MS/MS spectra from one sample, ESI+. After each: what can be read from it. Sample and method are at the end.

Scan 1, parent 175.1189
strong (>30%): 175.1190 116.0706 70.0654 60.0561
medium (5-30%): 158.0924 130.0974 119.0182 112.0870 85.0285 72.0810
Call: Level 3: C6H14N4O2 | [M+H]+ | Arginine or isomer | N=C(N)NCCCC(N)C(=O)O. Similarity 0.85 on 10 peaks. Observed at 19 s.
Annotated peaks: 175.1190 C6H15N4O2+ (precursor); 158.0924 C6H12N3O2+ (loss of NH3); 130.0974 C5H12N3O+ (loss of CH3NO); 116.0706 C5H10NO2+ (loss of CH5N3); 112.0870 C5H10N3+ (loss of CH5NO2); 72.0810 C4H10N+; 70.0654 C4H8N+

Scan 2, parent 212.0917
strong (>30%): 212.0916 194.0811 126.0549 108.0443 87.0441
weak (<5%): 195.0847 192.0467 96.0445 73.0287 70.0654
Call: The ion is C10H14NO4+. Confidence 0.99. Observed at 21 s.
Chance of each structure for C10H13NO4 [M+H]+: 16% 4-[2-formyl-5-(hydroxymethyl)pyrrol-1-yl]butanoic acid, O=Cc1ccc(CO)n1CCCC(=O)O; 8% 4-[5-hydroxy-2-(hydroxymethyl)pyridin-1-ium-1-yl]butanoate, O=C([O-])CCC[n+]1cc(O)ccc1CO; 3% 4-(3-hydroxy-2-methyl-4-oxo-1-pyridinyl)butanoic acid, Cc1c(O)c(=O)ccn1CCCC(=O)O; 73% something else
Annotated peaks: 212.0916 C10H14NO4+ (precursor); 194.0811 C10H12NO3+ (loss of H2O); 126.0549 C6H8NO2+ (loss of C4H6O2); 108.0443 C6H6NO+; 87.0441 C4H7O2+

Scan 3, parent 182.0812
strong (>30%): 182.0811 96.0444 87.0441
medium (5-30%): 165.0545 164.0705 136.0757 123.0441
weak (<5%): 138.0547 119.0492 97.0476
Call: The ion is C9H12NO3+. Confidence 1.00. Observed at 21 s.
Chance of each structure for C9H11NO3 [M+H]+: 6% 4-(4-oxo-1-pyridinyl)butanoic acid, O=C(O)CCCn1ccc(=O)cc1; 4% 4-(2-oxo-1-pyridinyl)butanoic acid, O=C(O)CCCn1ccccc1=O; 4% O=C([O-])CCC[n+]1cccc(O)c1 (in silico); 86% something else
Annotated peaks: 182.0811 C9H12NO3+ (precursor); 165.0545 C9H9O3+ (loss of NH3); 164.0705 C9H10NO2+ (loss of H2O); 138.0547 C7H8NO2+ (loss of C2H4O); 136.0757 C8H10NO+ (loss of CH2O2); 123.0441 C7H7O2+ (loss of C2H5NO); 119.0492 C8H7O+ (loss of CH5NO2); 96.0444 C5H6NO+ (loss of C4H6O2); 87.0441 C4H7O2+ (loss of C5H5NO)

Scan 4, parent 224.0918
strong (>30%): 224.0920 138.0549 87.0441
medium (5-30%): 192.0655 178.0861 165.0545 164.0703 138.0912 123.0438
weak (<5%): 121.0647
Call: C11H14NO4+; most likely C11H13NO4 as [M+H]+. No structure assigned. Confidence 0.84. Observed at 23 s.
Annotated peaks: 224.0920 C11H14NO4+ (precursor); 192.0655 C10H10NO3+ (loss of CH4O); 178.0861 C10H12NO2+ (loss of CH2O2); 165.0545 C9H9O3+ (loss of C2H5NO); 164.0703 C9H10NO2+ (loss of C2H4O2); 138.0912 C8H12NO+ (loss of C3H2O3); 138.0549 C7H8NO2+ (loss of C4H6O2); 123.0438 C7H7O2+; 121.0647 C8H9O+; 87.0441 C4H7O2+

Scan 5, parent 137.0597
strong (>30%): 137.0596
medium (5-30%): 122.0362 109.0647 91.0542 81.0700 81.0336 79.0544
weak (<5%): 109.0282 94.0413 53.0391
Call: The ion is C8H9O2+. Confidence 1.00. Observed at 25 s.
Annotated peaks: 137.0596 C8H9O2+ (precursor); 122.0362 C7H6O2+•; 109.0647 C7H9O+ (loss of CO); 109.0282 C6H5O2+ (loss of C2H4); 94.0413 C6H6O+•; 91.0542 C7H7+ (loss of CH2O2); 81.0700 C6H9+ (loss of C2O2); 81.0336 C5H5O+ (loss of C3H4O); 79.0544 C6H7+ (loss of C2H2O2); 53.0391 C4H5+ (loss of C4H4O2)

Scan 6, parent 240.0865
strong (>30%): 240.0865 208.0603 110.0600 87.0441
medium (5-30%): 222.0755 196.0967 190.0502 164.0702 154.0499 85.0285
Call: The ion is C11H14NO5+. Confidence 0.98. Observed at 26 s.
Annotated peaks: 240.0865 C11H14NO5+ (precursor); 222.0755 C11H12NO4+ (loss of H2O); 208.0603 C10H10NO4+ (loss of CH4O); 196.0967 C10H14NO3+ (loss of CO2); 190.0502 C10H8NO3+ (loss of CH6O2); 164.0702 C9H10NO2+ (loss of C2H4O3); 154.0499 C7H8NO3+ (loss of C4H6O2); 110.0600 C6H8NO+; 87.0441 C4H7O2+; 85.0285 C4H5O2+

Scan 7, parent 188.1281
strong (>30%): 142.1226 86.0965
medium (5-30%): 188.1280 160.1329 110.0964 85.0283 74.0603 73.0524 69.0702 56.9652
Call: The ion is C9H18NO3+. Likely class: Carboxylic acids and derivatives. Confidence 0.99. Observed at 27 s.
Chance of each structure for C9H19NO4 [M+H-H2O]+: 15% CC(C)CC(NC(C)C(O)O)C(=O)O; 3% CCC(C)C(NC(C)C(O)O)C(=O)O; 82% something else
Annotated peaks: 188.1280 C9H18NO3+ (precursor); 160.1329 C8H18NO2+ (loss of CO); 142.1226 C8H16NO+ (loss of CH2O2); 110.0964 C7H12N+ (loss of C2H6O3); 86.0965 C5H12N+; 85.0283 C4H5O2+; 74.0603 C3H8NO+; 69.0702 C5H9+

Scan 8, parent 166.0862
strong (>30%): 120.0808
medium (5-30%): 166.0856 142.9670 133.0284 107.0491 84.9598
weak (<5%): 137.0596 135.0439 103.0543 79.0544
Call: The ion is C9H12NO2+. Likely class: Carboxylic acids and derivatives. Confidence 1.00. Observed at 30 s.
Annotated peaks: 166.0856 C9H12NO2+ (precursor); 137.0596 C8H9O2+ (loss of CH3N); 120.0808 C8H10N+ (loss of CH2O2); 107.0491 C7H7O+ (loss of C2H5NO); 79.0544 C6H7+ (loss of C3H5NO2)

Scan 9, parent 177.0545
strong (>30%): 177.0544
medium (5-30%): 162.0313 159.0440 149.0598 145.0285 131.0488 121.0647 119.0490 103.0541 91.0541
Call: The ion is C10H9O3+. Possibly formed in the source. Confidence 0.99. Observed at 30 s.
Annotated peaks: 177.0544 C10H9O3+ (precursor); 162.0313 C9H6O3+•; 159.0440 C10H7O2+ (loss of H2O); 149.0598 C9H9O2+ (loss of CO); 145.0285 C9H5O2+ (loss of CH4O); 131.0488 C9H7O+ (loss of CH2O2); 121.0647 C8H9O+ (loss of C2O2); 119.0490 C8H7O+ (loss of C2H2O2); 103.0541 C8H7+ (loss of C2H2O3); 91.0541 C7H7+ (loss of C3H2O3)

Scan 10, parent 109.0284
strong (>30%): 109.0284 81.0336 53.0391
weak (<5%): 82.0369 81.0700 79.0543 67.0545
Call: The ion is C6H5O2+. Confidence 1.00. Observed at 33 s.
Annotated peaks: 109.0284 C6H5O2+ (precursor); 81.0336 C5H5O+ (loss of CO); 53.0391 C4H5+ (loss of C2O2)

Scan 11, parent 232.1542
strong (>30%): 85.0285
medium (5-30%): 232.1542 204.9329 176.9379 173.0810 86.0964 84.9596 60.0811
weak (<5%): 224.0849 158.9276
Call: Lipid: CAR 4:0 (C11H21NO4, [M+H]+). Observed at 39 s.
Annotated peaks: 232.1542 C11H22NO4+ (precursor); 173.0810 C8H13O4+ (loss of C3H9N); 86.0964 C5H12N+; 85.0285 C4H5O2+; 60.0811 C3H10N+

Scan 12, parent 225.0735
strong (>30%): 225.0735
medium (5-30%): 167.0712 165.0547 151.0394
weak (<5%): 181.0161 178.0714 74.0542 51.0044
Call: Unassigned. Observed at 39 s.

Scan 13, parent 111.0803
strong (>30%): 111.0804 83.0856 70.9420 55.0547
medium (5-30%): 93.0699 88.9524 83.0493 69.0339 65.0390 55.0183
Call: The ion is C7H11O+. Confidence 1.00. Observed at 42 s.
Annotated peaks: 111.0804 C7H11O+ (precursor); 93.0699 C7H9+ (loss of H2O); 83.0856 C6H11+ (loss of CO); 83.0493 C5H7O+ (loss of C2H4); 69.0339 C4H5O+ (loss of C3H6); 65.0390 C5H5+ (loss of C2H6O); 55.0547 C4H7+ (loss of C3H4O); 55.0183 C3H3O+ (loss of C4H8)

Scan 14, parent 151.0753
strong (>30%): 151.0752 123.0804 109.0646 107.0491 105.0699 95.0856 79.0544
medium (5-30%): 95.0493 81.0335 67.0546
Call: The ion is C9H11O2+. Confidence 1.00. Observed at 47 s.
Chance of each structure for C9H12O3 [M+H-H2O]+: 12% 4-(cyclopenten-1-yl)-4-oxobutanoic acid, O=C(O)CCC(=O)C1=CCCC1; 8% 3-(4-oxocyclohex-2-en-1-yl)propanoic acid, O=C(O)CCC1C=CC(=O)CC1; 80% something else
Annotated peaks: 151.0752 C9H11O2+ (precursor); 123.0804 C8H11O+ (loss of CO); 109.0646 C7H9O+ (loss of C2H2O); 107.0491 C7H7O+ (loss of C2H4O); 105.0699 C8H9+ (loss of CH2O2); 95.0856 C7H11+ (loss of C2O2); 95.0493 C6H7O+ (loss of C3H4O); 81.0335 C5H5O+ (loss of C4H6O); 79.0544 C6H7+ (loss of C3H4O2); 67.0546 C5H7+ (loss of C4H4O2)

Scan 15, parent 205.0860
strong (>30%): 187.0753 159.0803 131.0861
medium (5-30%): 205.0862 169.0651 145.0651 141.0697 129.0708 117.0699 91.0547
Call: C12H13O3+; most likely C12H12O3 as [M+H]+. No structure assigned. Confidence 0.86. Observed at 59 s.
Chance of each structure for C12H12O3 [M+H]+: 7% 3-butylidene-7-hydroxyphthalide, CCCC=C1OC(=O)c2c(O)cccc21; 5% 3-butylidene-4-hydroxy-2-benzofuran-1-one, CCCC=C1OC(=O)c2cccc(O)c21; 88% something else
Annotated peaks: 205.0862 C12H13O3+ (precursor); 187.0753 C12H11O2+ (loss of H2O); 169.0651 C12H9O+ (loss of 2 H2O); 159.0803 C11H11O+ (loss of CH2O2); 145.0651 C10H9O+ (loss of C2H4O2); 141.0697 C11H9+ (loss of CH2O2 + H2O); 131.0861 C10H11+ (loss of C2H2O3); 129.0708 C10H9+ (loss of C2H4O3); 117.0699 C9H9+ (loss of C3H4O3); 91.0547 C7H7+

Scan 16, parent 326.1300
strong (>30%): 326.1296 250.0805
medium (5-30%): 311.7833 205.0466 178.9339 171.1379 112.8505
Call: Not annotated. Observed at 69 s.

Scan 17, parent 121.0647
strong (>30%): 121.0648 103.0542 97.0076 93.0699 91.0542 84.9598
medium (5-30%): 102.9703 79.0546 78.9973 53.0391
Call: The ion is C8H9O+. Confidence 1.00. Observed at 71 s.
Annotated peaks: 121.0648 C8H9O+ (precursor); 103.0542 C8H7+ (loss of H2O); 93.0699 C7H9+ (loss of CO); 91.0542 C7H7+ (loss of CH2O); 79.0546 C6H7+ (loss of C2H2O); 53.0391 C4H5+ (loss of C4H4O)

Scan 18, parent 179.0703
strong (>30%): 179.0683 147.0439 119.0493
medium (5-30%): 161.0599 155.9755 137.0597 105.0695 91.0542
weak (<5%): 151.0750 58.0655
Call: The ion is C10H11O3+. Confidence 1.00. Observed at 73 s.
Chance of each structure for C10H10O3 [M+H]+: 30% Methyl 4-hydroxycinnamate, COC(=O)C=Cc1ccc(O)cc1; 12% Coniferyl aldehyde, COc1cc(C=CC=O)ccc1O; 58% something else
Annotated peaks: 179.0683 C10H11O3+ (precursor); 161.0599 C10H9O2+ (loss of H2O); 151.0750 C9H11O2+ (loss of CO); 147.0439 C9H7O2+ (loss of CH4O); 137.0597 C8H9O2+ (loss of C2H2O); 119.0493 C8H7O+ (loss of C2H4O2); 105.0695 C8H9+ (loss of C2H2O3); 91.0542 C7H7+ (loss of C3H4O3)

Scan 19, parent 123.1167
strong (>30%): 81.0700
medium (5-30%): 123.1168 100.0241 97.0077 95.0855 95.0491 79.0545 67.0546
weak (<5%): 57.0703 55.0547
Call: The ion is C9H15+. Confidence 1.00. Observed at 92 s.
Annotated peaks: 123.1168 C9H15+ (precursor); 95.0855 C7H11+ (loss of C2H4); 81.0700 C6H9+ (loss of C3H6); 79.0545 C6H7+ (loss of C3H8); 67.0546 C5H7+ (loss of C4H8); 57.0703 C4H9+ (loss of C5H6)

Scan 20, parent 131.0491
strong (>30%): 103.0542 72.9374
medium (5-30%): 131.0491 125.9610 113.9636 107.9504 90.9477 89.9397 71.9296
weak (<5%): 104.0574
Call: The ion is C9H7O+. Confidence 0.92. Observed at 93 s.
Chance of each structure: 22% Cinnamic acid, O=C(O)C=Cc1ccccc1 as [M+H-H2O]+; 4% Indenone, O=C1C=Cc2ccccc21 as [M+H]+; 74% something else
Annotated peaks: 131.0491 C9H7O+ (precursor); 103.0542 C8H7+ (loss of CO)

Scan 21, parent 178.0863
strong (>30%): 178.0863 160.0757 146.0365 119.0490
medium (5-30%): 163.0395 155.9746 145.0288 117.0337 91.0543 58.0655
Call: The ion is C10H12NO2+. Confidence 0.99. Observed at 107 s.
Annotated peaks: 178.0863 C10H12NO2+ (precursor); 160.0757 C10H10NO+ (loss of H2O); 146.0365 C9H6O2+•; 119.0490 C8H7O+ (loss of C2H5NO); 117.0337 C8H5O+ (loss of C2H7NO); 91.0543 C7H7+ (loss of C3H5NO2); 58.0655 C3H8N+

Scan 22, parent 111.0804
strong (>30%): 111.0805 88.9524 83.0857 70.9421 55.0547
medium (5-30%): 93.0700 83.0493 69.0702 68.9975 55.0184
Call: The ion is C7H11O+. Confidence 1.00. Observed at 107 s.
Annotated peaks: 111.0805 C7H11O+ (precursor); 93.0700 C7H9+ (loss of H2O); 83.0857 C6H11+ (loss of CO); 83.0493 C5H7O+ (loss of C2H4); 69.0702 C5H9+ (loss of C2H2O); 55.0547 C4H7+ (loss of C3H4O); 55.0184 C3H3O+ (loss of C4H8)

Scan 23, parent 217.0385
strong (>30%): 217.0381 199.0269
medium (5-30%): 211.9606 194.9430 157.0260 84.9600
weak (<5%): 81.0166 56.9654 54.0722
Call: Unknown. Observed at 111 s.

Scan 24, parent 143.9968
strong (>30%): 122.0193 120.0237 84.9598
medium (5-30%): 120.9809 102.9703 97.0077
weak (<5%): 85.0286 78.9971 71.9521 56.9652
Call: No annotation. Observed at 113 s.

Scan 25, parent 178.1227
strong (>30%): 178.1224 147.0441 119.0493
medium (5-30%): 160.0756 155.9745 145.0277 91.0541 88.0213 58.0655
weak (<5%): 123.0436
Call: The ion is C11H16NO+. Confidence 1.00. Observed at 116 s.
Chance of each structure for C11H16NO [M]+: 16% (2-formylphenyl)methyl-trimethylazanium, C[N+](C)(C)Cc1ccccc1C=O; 16% trimethyl(phenacyl)azanium, C[N+](C)(C)CC(=O)c1ccccc1; 11% (3-formylphenyl)methyl-trimethylazanium, C[N+](C)(C)Cc1cccc(C=O)c1; 57% something else
Annotated peaks: 178.1224 C11H16NO+ (precursor); 119.0493 C8H7O+ (loss of C3H9N); 91.0541 C7H7+ (loss of C4H9NO); 58.0655 C3H8N+

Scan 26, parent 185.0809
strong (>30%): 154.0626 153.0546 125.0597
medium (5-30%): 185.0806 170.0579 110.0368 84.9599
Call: 3,4,5-Trimethoxyphenol, C9H12O4, [M+H]+, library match (level 2). SMILES COc1cc(O)cc(OC)c1OC A positional isomer or stereoisomer could give the same spectrum. Belongs to Benzenoids / Phenols. Observed at 117 s.
Annotated peaks: 185.0806 C9H13O4+ (precursor); 154.0626 C8H10O3+•; 153.0546 C8H9O3+ (loss of CH4O); 125.0597 C7H9O2+ (loss of C2H4O2)

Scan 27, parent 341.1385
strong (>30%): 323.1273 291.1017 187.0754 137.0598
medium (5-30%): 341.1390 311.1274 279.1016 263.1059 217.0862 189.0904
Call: The ion is C20H21O5+. Confidence 1.00. Observed at 122 s.
Annotated peaks: 341.1390 C20H21O5+ (precursor); 323.1273 C20H19O4+ (loss of H2O); 311.1274 C19H19O4+ (loss of CH2O); 291.1017 C19H15O3+ (loss of CH6O2); 279.1016 C18H15O3+ (loss of C2H6O2); 263.1059 C18H15O2+ (loss of C2H6O3); 217.0862 C13H13O3+; 189.0904 C12H13O2+; 187.0754 C12H11O2+; 137.0598 C8H9O2+

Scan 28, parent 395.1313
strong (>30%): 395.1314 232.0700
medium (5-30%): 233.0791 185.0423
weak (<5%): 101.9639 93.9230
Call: Syringin, COc1cc(C=CCO)cc(OC)c1OC1OC(CO)C(O)C(O)C1O or a close isomer (C17H24O9, [M+Na]+). Likely class: Organooxygen compounds. Confidence 0.90. Observed at 122 s.
Chance of each structure for C17H24O9 [M+Na]+: 90% Syringin, COc1cc(C=CCO)cc(OC)c1OC1OC(CO)C(O)C(O)C1O; 10% something else
Annotated peaks: 395.1314 C17H24NaO9+ (precursor); 233.0791 C11H14NaO4+; 232.0700 C11H13NaO4+•; 185.0423 C6H10NaO5+

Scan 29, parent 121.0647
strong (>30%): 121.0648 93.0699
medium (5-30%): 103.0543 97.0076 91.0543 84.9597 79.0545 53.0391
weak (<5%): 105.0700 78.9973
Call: The ion is C8H9O+. Confidence 1.00. Observed at 127 s.
Annotated peaks: 121.0648 C8H9O+ (precursor); 103.0543 C8H7+ (loss of H2O); 93.0699 C7H9+ (loss of CO); 91.0543 C7H7+ (loss of CH2O); 79.0545 C6H7+ (loss of C2H2O); 53.0391 C4H5+ (loss of C4H4O)

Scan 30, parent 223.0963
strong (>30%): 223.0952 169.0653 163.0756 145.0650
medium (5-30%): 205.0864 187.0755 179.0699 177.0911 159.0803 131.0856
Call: C12H15O4+; most likely C12H14O4 as [M+H]+. No structure assigned. Confidence 0.91. Observed at 129 s.
Annotated peaks: 223.0952 C12H15O4+ (precursor); 205.0864 C12H13O3+ (loss of H2O); 187.0755 C12H11O2+ (loss of 2 H2O); 179.0699 C10H11O3+ (loss of C2H4O); 177.0911 C11H13O2+ (loss of CH2O2); 169.0653 C12H9O+ (loss of 3 H2O); 163.0756 C10H11O2+ (loss of C2H4O2); 159.0803 C11H11O+ (loss of CH2O2 + H2O); 145.0650 C10H9O+ (loss of C2H6O3); 131.0856 C10H11+ (loss of C2H4O4)

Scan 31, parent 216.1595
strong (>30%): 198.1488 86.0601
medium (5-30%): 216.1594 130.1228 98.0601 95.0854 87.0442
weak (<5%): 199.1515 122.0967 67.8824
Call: C11H22NO3+; most likely C11H21NO3 as [M+H]+. No structure assigned. Likely class: Carboxylic acids and derivatives. Confidence 0.93. Observed at 131 s.
Annotated peaks: 216.1594 C11H22NO3+ (precursor); 198.1488 C11H20NO2+ (loss of H2O); 130.1228 C7H16NO+ (loss of C4H6O2); 98.0601 C5H8NO+; 95.0854 C7H11+; 87.0442 C4H7O2+; 86.0601 C4H8NO+

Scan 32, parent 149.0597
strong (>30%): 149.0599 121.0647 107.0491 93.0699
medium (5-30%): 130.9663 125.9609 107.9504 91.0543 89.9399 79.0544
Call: The ion is C9H9O2+. Confidence 1.00. Observed at 133 s.
Annotated peaks: 149.0599 C9H9O2+ (precursor); 121.0647 C8H9O+ (loss of CO); 107.0491 C7H7O+ (loss of C2H2O); 93.0699 C7H9+ (loss of C2O2); 91.0543 C7H7+ (loss of C2H2O2); 79.0544 C6H7+ (loss of C3H2O2)

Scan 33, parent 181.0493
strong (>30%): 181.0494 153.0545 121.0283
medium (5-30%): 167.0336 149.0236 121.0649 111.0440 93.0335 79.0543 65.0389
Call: The ion is C9H9O4+. Confidence 1.00. Observed at 141 s.
Annotated peaks: 181.0494 C9H9O4+ (precursor); 167.0336 C8H7O4+ (loss of CH2); 153.0545 C8H9O3+ (loss of CO); 149.0236 C8H5O3+ (loss of CH4O); 121.0283 C7H5O2+ (loss of C2H4O2); 111.0440 C6H7O2+ (loss of C3H2O2); 93.0335 C6H5O+ (loss of C3H4O3); 79.0543 C6H7+; 65.0389 C5H5+

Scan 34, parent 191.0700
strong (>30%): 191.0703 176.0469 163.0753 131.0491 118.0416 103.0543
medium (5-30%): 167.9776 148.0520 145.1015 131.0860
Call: The ion is C11H11O3+. Confidence 1.00. Observed at 149 s.
Annotated peaks: 191.0703 C11H11O3+ (precursor); 176.0469 C10H8O3+•; 163.0753 C10H11O2+ (loss of CO); 148.0520 C9H8O2+•; 131.0491 C9H7O+ (loss of C2H4O2); 118.0416 C8H6O+•; 103.0543 C8H7+ (loss of C3H4O3)

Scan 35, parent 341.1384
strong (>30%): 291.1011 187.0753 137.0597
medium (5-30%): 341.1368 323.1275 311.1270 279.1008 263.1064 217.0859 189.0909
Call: The ion is C20H21O5+. Confidence 1.00. Observed at 152 s.
Annotated peaks: 341.1368 C20H21O5+ (precursor); 323.1275 C20H19O4+ (loss of H2O); 311.1270 C19H19O4+ (loss of CH2O); 291.1011 C19H15O3+ (loss of CH6O2); 279.1008 C18H15O3+ (loss of C2H6O2); 263.1064 C18H15O2+ (loss of C2H6O3); 217.0859 C13H13O3+; 189.0909 C12H13O2+; 187.0753 C12H11O2+; 137.0597 C8H9O2+

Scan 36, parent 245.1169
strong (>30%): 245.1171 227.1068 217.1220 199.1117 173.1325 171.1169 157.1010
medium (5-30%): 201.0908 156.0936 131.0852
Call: The ion is C15H17O3+. Confidence 1.00. Observed at 155 s.
Annotated peaks: 245.1171 C15H17O3+ (precursor); 227.1068 C15H15O2+ (loss of H2O); 217.1220 C14H17O2+ (loss of CO); 201.0908 C13H13O2+ (loss of C2H4O); 199.1117 C14H15O+ (loss of CH2O2); 173.1325 C13H17+ (loss of C2O3); 171.1169 C13H15+ (loss of C2H2O3); 157.1010 C12H13+ (loss of C3H4O3); 156.0936 C12H12+•; 131.0852 C10H11+

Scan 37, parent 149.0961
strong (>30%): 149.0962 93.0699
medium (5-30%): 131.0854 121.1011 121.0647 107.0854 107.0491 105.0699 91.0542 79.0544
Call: The ion is C10H13O+. Confidence 1.00. Observed at 155 s.
Chance of each structure for C10H14O2 [M+H-H2O]+: 4% 4-cyclohexa-1,5-dien-1-ylbutanoic acid, O=C(O)CCCC1=CCCC=C1; 96% something else
Annotated peaks: 149.0962 C10H13O+ (precursor); 131.0854 C10H11+ (loss of H2O); 121.1011 C9H13+ (loss of CO); 121.0647 C8H9O+ (loss of C2H4); 107.0854 C8H11+ (loss of C2H2O); 107.0491 C7H7O+ (loss of C3H6); 105.0699 C8H9+ (loss of C2H4O); 93.0699 C7H9+ (loss of C3H4O); 91.0542 C7H7+ (loss of C3H6O); 79.0544 C6H7+ (loss of C4H6O)

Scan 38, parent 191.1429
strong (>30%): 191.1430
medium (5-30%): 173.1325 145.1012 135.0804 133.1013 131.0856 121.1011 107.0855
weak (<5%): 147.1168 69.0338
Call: The ion is C13H19O+. Confidence 1.00. Observed at 159 s.
Annotated peaks: 191.1430 C13H19O+ (precursor); 173.1325 C13H17+ (loss of H2O); 147.1168 C11H15+ (loss of C2H4O); 145.1012 C11H13+ (loss of C2H6O); 135.0804 C9H11O+ (loss of C4H8); 133.1013 C10H13+ (loss of C3H6O); 131.0856 C10H11+ (loss of C3H8O); 121.1011 C9H13+ (loss of C4H6O); 107.0855 C8H11+ (loss of C5H8O); 69.0338 C4H5O+

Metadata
Source given for the study: C57BL/6N
Acquired on: Q Exactive
Study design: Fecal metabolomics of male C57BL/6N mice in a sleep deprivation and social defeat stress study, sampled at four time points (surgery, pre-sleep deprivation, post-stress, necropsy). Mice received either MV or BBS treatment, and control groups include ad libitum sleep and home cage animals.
Latitude and longitude as deposited: 42.06 N, 87.67 W
Material: rodent bedding
Time: surgery
Method: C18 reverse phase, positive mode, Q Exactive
Extract: methanol-water (1:1)
Title: ONR Primary - Stool
